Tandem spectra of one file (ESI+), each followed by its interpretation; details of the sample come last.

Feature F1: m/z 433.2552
189.0758: 100 (C8H13O5+)
256.1545: 81 (C13H22NO4+)
182.1177: 34 (C10H16NO2+)
274.1650: 14 (C13H24NO5+)
302.1602: 10 (C14H24NO6+)
257.1580: 8
372.1922: 8
115.0390: 6 (C5H7O3+)
190.0790: 6
171.0655: 5 (C8H11O4+)
132.1021: 5 (C6H14NO2+)
210.1126: 5 (C11H16NO3+)
341.2071: 5 (C17H29N2O5+)
120.0809: 4 (C8H10N+)
359.1600: 4
240.1232: 4
278.1000: 3
257.1297: 3
211.1079: 3
256.1186: 3
416.1815: 3
259.1442: 3
295.2015: 3
228.1599: 2
166.0863: 2
183.1210: 2
229.1335: 2
Annotation: Ion C20H37N2O8+, likely [M+H]+ of C20H36N2O8; structure open. Estimated probability 0.91. RT 3.5 min.

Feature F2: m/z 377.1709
212.0919: 100 (C10H14NO4+)
184.0970: 88 (C9H14NO3+)
359.1605: 62 (C19H23N2O5+)
116.0707: 24 (C5H10NO2+)
120.0809: 19 (C8H10N+)
360.1641: 10
229.1551: 9 (C11H21N2O3+)
213.0952: 9
166.0864: 9 (C9H12NO2+)
138.0915: 7 (C8H12NO+)
115.0391: 6 (C5H7O3+)
185.1004: 6
331.1718: 4
263.1393: 4 (C14H19N2O3+)
211.1076: 3
234.1129: 3
244.0967: 3
194.0811: 3
216.1023: 3
313.1599: 3
333.1433: 2
Annotation: Ion C19H25N2O6+, likely [M+H]+ of C19H24N2O6; structure open. Class: Carboxylic acids and derivatives. Estimated probability 0.99. RT 3.5 min.
Chance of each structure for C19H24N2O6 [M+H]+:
- O=C(O)CCCC(=O)N1CCCC1C(=O)NC(Cc1ccccc1)C(=O)O (in silico), p=0.16
- none of these, p=0.84

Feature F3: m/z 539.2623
495.2720: 100 (C26H35N6O4+)
348.2035: 32 (C17H26N5O3+)
539.2618: 29 (precursor)
183.1243: 28 (C8H15N4O+)
496.2753: 21
141.1024: 17 (C7H13N2O+)
478.2456: 16 (C26H32N5O4+)
325.1761: 15 (C16H25N2O5+)
359.1601: 13 (C19H23N2O5+)
436.2235: 13 (C25H30N3O4+)
285.1715: 13 (C16H21N4O+)
339.1711: 10 (C20H23N2O3+)
243.1134: 9 (C14H15N2O2+)
311.1605: 9 (C15H23N2O5+)
215.1181: 8 (C13H15N2O+)
270.1240: 8 (C15H16N3O2+)
330.1922: 6
243.1495: 6 (C15H19N2O+)
349.2067: 5
313.1674: 5
140.0819: 5 (C6H10N3O+)
166.0976: 4 (C8H12N3O+)
120.0808: 4 (C8H10N+)
112.0870: 4 (C5H10N3+)
242.1293: 4 (C14H16N3O+)
238.1077: 4 (C12H16NO4+)
212.0920: 4
166.0864: 4
Annotation: Ion C27H35N6O6+, likely [M+H]+ of C27H34N6O6; structure open. Class: Carboxylic acids and derivatives. Estimated probability 0.93. RT 3.6 min.

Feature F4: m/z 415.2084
325.1761: 100 (C16H25N2O5+)
256.1182: 89 (C12H18NO5+)
187.0602: 60 (C8H11O5+)
284.1132: 51 (C13H18NO6+)
120.0809: 39 (C8H10N+)
212.0920: 25 (C10H14NO4+)
228.1022: 23 (C14H14NO2+)
182.1177: 21 (C10H16NO2+)
276.1057: 19
175.0425: 18
116.0707: 16 (C5H10NO2+)
184.0971: 14 (C9H14NO3+)
326.1796: 13
115.0391: 12 (C5H7O3+)
298.1291: 12 (C14H20NO6+)
252.1231: 12 (C13H18NO4+)
272.1497: 12 (C13H22NO5+)
229.1056: 10
257.1213: 10
397.1514: 10
277.1090: 10
369.2023: 9 (C18H29N2O6+)
238.1077: 8 (C12H16NO4+)
396.1479: 8
229.1547: 7 (C11H21N2O3+)
222.1124: 7 (C12H16NO3+)
166.0862: 7 (C9H12NO2+)
121.0842: 7
Annotation: Ion C19H31N2O8+, likely [M+H]+ of C19H30N2O8; structure open. Estimated probability 0.93. RT 3.7 min.

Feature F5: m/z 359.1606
359.1609: 100 (precursor)
200.1282: 60 (C10H18NO3+)
212.0920: 40 (C10H14NO4+)
166.0864: 36 (C9H12NO2+)
138.0915: 33 (C8H12NO+)
184.0969: 25 (C9H14NO3+)
130.0653: 14 (C9H8N+)
132.1019: 13 (C6H14NO2+)
244.1211: 12 (C14H16N2O2+•)
120.0808: 9 (C8H10N+)
213.1235: 8 (C10H17N2O3+)
194.0812: 7 (C10H12NO3+)
313.1548: 7 (C18H21N2O3+)
228.1230: 7 (C11H18NO4+)
182.1178: 6 (C10H16NO2+)
313.1905: 6
116.0706: 6 (C5H10NO2+)
123.0805: 6 (C8H11O+)
229.0299: 6
313.1019: 5
154.0738: 4
216.1021: 4 (C13H14NO2+)
210.1368: 4
199.1802: 4
297.1123: 3 (C18H17O4+)
213.0950: 3
184.1326: 3 (C10H18NO2+)
115.0391: 3 (C5H7O3+)
Annotation: Best ion formula, uncertain: C19H23N2O5+. Estimated probability 0.80. RT 3.7 min.

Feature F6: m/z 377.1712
184.0970: 100 (C9H14NO3+)
212.0919: 99 (C10H14NO4+)
359.1605: 59 (C19H23N2O5+)
120.0809: 11 (C8H10N+)
166.0864: 9 (C9H12NO2+)
360.1639: 8
213.0954: 7
138.0914: 7 (C8H12NO+)
115.0391: 6 (C5H7O3+)
185.1002: 5
116.0708: 5 (C5H10NO2+)
211.1079: 4 (C10H15N2O3+)
194.0810: 3
263.1391: 3
Annotation: Ion C19H25N2O6+, likely [M+H]+ of C19H24N2O6; structure open. Estimated probability 1.00. RT 3.7 min.
Chance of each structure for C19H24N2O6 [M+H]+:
- O=C(O)CCCC(=O)N1CCCC1C(=O)NC(Cc1ccccc1)C(=O)O (in silico), p=0.16
- none of these, p=0.84

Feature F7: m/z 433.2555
189.0759: 100 (C8H13O5+)
256.1545: 49 (C13H22NO4+)
182.1177: 25 (C10H16NO2+)
274.1652: 11 (C13H24NO5+)
302.1602: 8 (C14H24NO6+)
115.0390: 6 (C5H7O3+)
257.1581: 5
190.0793: 5
295.2019: 5 (C16H27N2O3+)
132.1020: 4 (C6H14NO2+)
341.2074: 4
210.1127: 4
256.1183: 3
Annotation: Ion C20H37N2O8+, likely [M+H]+ of C20H36N2O8; structure open. Estimated probability 0.92. RT 3.7 min.

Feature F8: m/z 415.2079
268.1546: 100 (C14H22NO4+)
325.1761: 79 (C16H25N2O5+)
256.1182: 78 (C12H18NO5+)
284.1133: 49 (C13H18NO6+)
206.1541: 48 (C13H20NO+)
187.0602: 46 (C8H11O5+)
224.1648: 40 (C13H22NO2+)
240.1234: 37 (C12H18NO4+)
194.1176: 34 (C11H16NO2+)
212.0919: 31 (C10H14NO4+)
298.1289: 30 (C14H20NO6+)
369.2027: 28 (C18H29N2O6+)
250.1440: 27 (C14H20NO3+)
140.1071: 26 (C8H14NO+)
120.0657: 26 (C4H10NO3+)
238.1076: 25 (C12H16NO4+)
272.1494: 21 (C13H22NO5+)
116.0707: 20 (C5H10NO2+)
252.1229: 20 (C13H18NO4+)
270.1339: 18 (C13H20NO5+)
351.1922: 17 (C18H27N2O5+)
184.0968: 14 (C9H14NO3+)
196.0972: 12 (C10H14NO3+)
323.1973: 11 (C17H27N2O4+)
182.1175: 11 (C10H16NO2+)
159.0919: 10 (C10H11N2+)
120.0808: 10 (C8H10N+)
326.1792: 10
Annotation: Ion C19H31N2O8+, likely [M+H]+ of C19H30N2O8; structure open. Estimated probability 0.86. RT 3.8 min.

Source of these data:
Organism or sample type: Pseudomonas sp. GM74
MS platform: Q Exactive
This injection: material: culture supernatant; medium: R2A; extract: methanol-water (1:1); strain: Pseudomonas sp. GM74; method: C18 reverse phase, positive mode, Q Exactive
Title: Populus trees 153 microbial isolates
Tags: Populus tree, Plant-microbiome
